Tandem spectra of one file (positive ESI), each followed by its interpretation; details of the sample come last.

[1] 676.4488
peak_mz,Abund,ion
171.1383,1.000,C10H19O2+
89.0599,0.241,C4H9O2+
133.0862,0.167,C6H13O3+
177.1124,0.036,
101.0599,0.030,
87.0443,0.026,
57.0704,0.022,
145.0864,0.020,
Likely formula C31H62O14 ([M+NH4]+, ion C31H66NO14+). Estimated probability 0.99. tR 253 s.
Possible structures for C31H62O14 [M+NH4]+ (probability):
  CCCCCCCC(=O)OCCOCCOCCOCCOCCOCCOCC(O)COCCOCCOCCOCCO (in silico) 11%
  CCCCCCCC(=O)OCCOCCOCCOCCOCCOCCOCCOCCOCCOCCOCC(O)CO (in silico) 4%
  CCCCCCCC(=O)OCCOCCOCCOCCOCCOCCOCCOCC(O)COCCOCCOCCO (in silico) 3%
  something else 82%

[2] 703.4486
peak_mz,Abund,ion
171.1382,1.000,C10H19O2+
89.0599,0.492,C4H9O2+
133.0861,0.370,C6H13O3+
87.0443,0.067,C4H7O2+
177.1131,0.053,C8H17O4+
101.0602,0.040,
57.0705,0.034,
145.0865,0.029,
91.8928,0.026,
The ion is C33H67O15+. Another ion of the same compound would help confirm this. Estimated probability 0.91. tR 256 s.

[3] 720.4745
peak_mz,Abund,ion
171.1383,1.000,C10H19O2+
89.0599,0.421,C4H9O2+
133.0861,0.313,C6H13O3+
177.1126,0.052,C8H17O4+
87.0443,0.050,C4H7O2+
101.0599,0.043,C5H9O2+
145.0862,0.032,
57.0704,0.024,
Likely formula C33H66O15 ([M+NH4]+, ion C33H70NO15+). Estimated probability 0.99. tR 254 s.
Possible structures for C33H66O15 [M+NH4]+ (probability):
  CCCCCCCC(=O)OCCOCCOCCOCCOCCOCCOCCOCC(O)COCCOCCOCCOCCO (in silico) 7%
  CCCCCCCC(=O)OCCOCC(O)COCCOCCOCCOCCOCCOCCOCCOCCOCCOCCO (in silico) 5%
  CCCCCCCC(=O)OCCOCCOCCOCCOCCOCCOCCOCCOCCOCCOCCOCC(O)CO (in silico) 3%
  something else 85%

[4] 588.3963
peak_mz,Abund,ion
171.1383,1.000,C10H19O2+
89.0599,0.220,C4H9O2+
133.0862,0.163,C6H13O3+
145.0862,0.037,
101.0599,0.031,
Likely formula C27H54O12 ([M+NH4]+, ion C27H58NO12+). Likely class: Glycerolipids. Estimated probability 0.99. tR 252 s.
Possible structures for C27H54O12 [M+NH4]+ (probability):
  CCCCCCCC(=O)OCCOCCOCCOCCOCC(O)COCCOCCOCCOCCO 48%
  CCCCCCCC(=O)OCCOCCOCCOCCOCCOCCOCCOCCOCC(O)CO 8%
  something else 44%

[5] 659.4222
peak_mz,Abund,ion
171.1383,1.000,C10H19O2+
89.0600,0.424,C4H9O2+
133.0862,0.277,C6H13O3+
87.0443,0.044,C4H7O2+
145.0865,0.040,
177.1124,0.037,
57.0706,0.033,
101.0600,0.028,
57.0341,0.021,
The ion is C31H63O14+. Likely class: Glycerolipids. Estimated probability 0.98. tR 254 s.

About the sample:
Sample origin: Homo sapiens
MS platform: Q Exactive
Material: skin swab
Title: Pharm vs Control Skin study
Tags: Skin, Metabolomics, Drugs
Repository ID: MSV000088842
